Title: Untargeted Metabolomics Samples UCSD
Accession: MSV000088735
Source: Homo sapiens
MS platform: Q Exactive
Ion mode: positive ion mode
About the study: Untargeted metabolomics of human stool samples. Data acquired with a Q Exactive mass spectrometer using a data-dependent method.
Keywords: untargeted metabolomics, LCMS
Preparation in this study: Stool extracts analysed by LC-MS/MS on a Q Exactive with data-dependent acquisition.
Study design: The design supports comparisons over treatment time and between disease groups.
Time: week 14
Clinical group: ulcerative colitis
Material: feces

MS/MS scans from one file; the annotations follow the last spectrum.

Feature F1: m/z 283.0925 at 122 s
283.0923|130 [C12H15N2O6+ precursor] 270.0802|117 269.0767|999 [C11H13N2O6+ (loss of CH2)]
241.0820|255 [C10H13N2O5+ (loss of C2H2O)] 239.1488|56 177.0661|89 [C9H9N2O2+ (loss of C3H6O4)]
133.0860|83 89.0597|167 [C4H9O2+ (loss of C8H6N2O4)] 86.0965|92
73.0287|57 [C3H5O2+]
Feature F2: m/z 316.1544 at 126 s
316.1545|263 [C18H22NO4+ precursor] 173.1286|121 159.1127|250
158.0437|103 137.0599|154 [C8H9O2+ (loss of C10H13NO2)] 120.0809|999 [C8H10N+ (loss of C10H12O4)]
116.0707|165 [C5H10NO2+] 86.0965|443 [C5H12N+] 85.0284|122 [C4H5O2+]
70.0654|173 [C4H8N+]
Feature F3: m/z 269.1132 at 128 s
269.1127|208 [C12H17N2O5+ precursor] 223.1080|137 [C11H15N2O3+ (loss of CH2O2)] 206.1007|157
205.0973|999 [C11H13N2O2+ (loss of CH2O2 + H2O)] 197.1288|128 [C10H17N2O2+ (loss of C2O3)] 179.0900|96
178.0864|761 [C10H12NO2+ (loss of C2H5NO3)] 161.1073|402 [C10H13N2+ (loss of C2H4O5)] 134.0966|648 [C9H12N+ (loss of C3H5NO5)]
84.0808|84 [C5H10N+ (loss of C7H7NO5)]
Feature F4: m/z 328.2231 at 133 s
229.1547|140 [C11H21N2O3+ (loss of C5H9NO)] 215.1389|259 [C10H19N2O3+ (loss of C6H11NO)] 185.1648|219 [C10H21N2O+ (loss of C6H9NO3)]
184.0427|88 183.1496|104 [C10H19N2O+ (loss of C6H11NO3)] 120.0808|300 [C8H10N+]
116.0707|363 [C5H10NO2+] 86.0965|999 [C5H12N+] 72.0810|372 [C4H10N+]
70.0654|532 [C4H8N+]
Feature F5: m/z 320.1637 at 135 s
161.0744|263 [C6H13N2OS+ (loss of C7H13NO3)] 150.0585|378 [C5H12NO2S+ (loss of C8H14N2O2)] 143.1181|963 [C7H15N2O+ (loss of C6H11NO3S)]
133.0319|162 [C5H9O2S+ (loss of C8H17N3O2)] 113.0710|999 [C5H9N2O+] 104.0528|165 [C4H10NS+]
91.8901|157 86.0965|734 [C5H12N+] 70.0654|240 [C4H8N+]
56.0499|232 [C3H6N+]
Feature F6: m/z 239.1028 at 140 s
239.1023|83 [C11H15N2O4+ precursor] 226.0904|115 225.0869|999 [C10H13N2O4+ (loss of CH2)]
197.0924|213 [C9H13N2O3+ (loss of C2H2O)] 89.0597|91 [C4H9O2+ (loss of C7H6N2O2)]
Feature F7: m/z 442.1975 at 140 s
316.1363|242 315.1340|999 [C17H19N2O4+ (loss of C6H9NO2)] 303.0840|179
298.1077|126 [C17H16NO4+ (loss of C6H12N2O2)] 269.1282|341 [C16H17N2O2+ (loss of C7H11NO4)] 254.1175|161 [C16H16NO2+ (loss of C7H12N2O4)]
119.0732|182 [C8H9N+•] 86.0966|131 [C5H12N+] 72.0810|269 [C4H10N+]
70.0655|196 [C4H8N+]
Feature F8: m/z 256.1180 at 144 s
256.1179|266 [C12H18NO5+ precursor] 238.1072|189 [C12H16NO4+ (loss of H2O)] 228.1230|882 [C11H18NO4+ (loss of CO)]
210.1126|561 [C11H16NO3+ (loss of CH2O2)] 192.1019|263 [C11H14NO2+ (loss of CH2O2 + H2O)] 182.1178|756 [C10H16NO2+ (loss of C2H2O3)]
164.1071|999 [C10H14NO+ (loss of C2H4O4)] 133.0860|184 [C6H13O3+ (loss of C6H5NO2)] 89.0597|235 [C4H9O2+ (loss of C8H9NO3)]
85.0648|175 [C5H9O+ (loss of C7H9NO4)]

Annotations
F1 (283.0925): Tentative composition C12H15N2O6+.
F2 (316.1544): Ion formula C18H22NO4+; adduct and structure open. Estimated probability 0.98.
Candidates for C18H23NO5 [M+H-H2O]+, with the chance of each: Seneciphylline, C=C1CC(=CC)C(=O)OC2CCN3CC=C(COC(=O)C1(C)O)C23: 30% | other: 70%
F3 (269.1132): Ion C12H17N2O5+, likely [M+H]+ of C12H16N2O5; structure open.
Candidates for C12H16N2O5 [M+H]+, with the chance of each: NC(CCCCn1c(C=O)ccc1C(=O)O)C(=O)O (in silico): 18% | other: 82%
F4 (328.2231): Ion C16H30N3O4+, likely [M+H]+ of C16H29N3O4; structure open.
F5 (320.1637): Ion C13H26N3O4S+, likely [M+H]+ of C13H25N3O4S; structure open.
Candidates for C13H25N3O4S [M+H]+, with the chance of each: Gly-Leu-Met, CSCCC(NC(=O)C(CC(C)C)NC(=O)CN)C(=O)O: 20% | Gly-Ile-Met, CCC(C)C(NC(=O)CN)C(=O)NC(CCSC)C(=O)O: 4% | other: 76%
F6 (239.1028): Ion C11H15N2O4+, likely [M+H]+ of C11H14N2O4; structure open.
F7 (442.1975): Ion C23H28N3O6+, likely [M+H]+ of C23H27N3O6; structure open. Class: Carboxylic acids and derivatives.
Candidates for C23H27N3O6 [M+H]+, with the chance of each: CC(C)C1NC(=O)C(N)Cc2ccc(O)c(c2)Oc2ccc(cc2)CC(C(=O)O)NC1=O (in silico): 17% | other: 83%
F8 (256.1180): Ion C12H18NO5+, likely [M+H]+ of C12H17NO5; structure open.
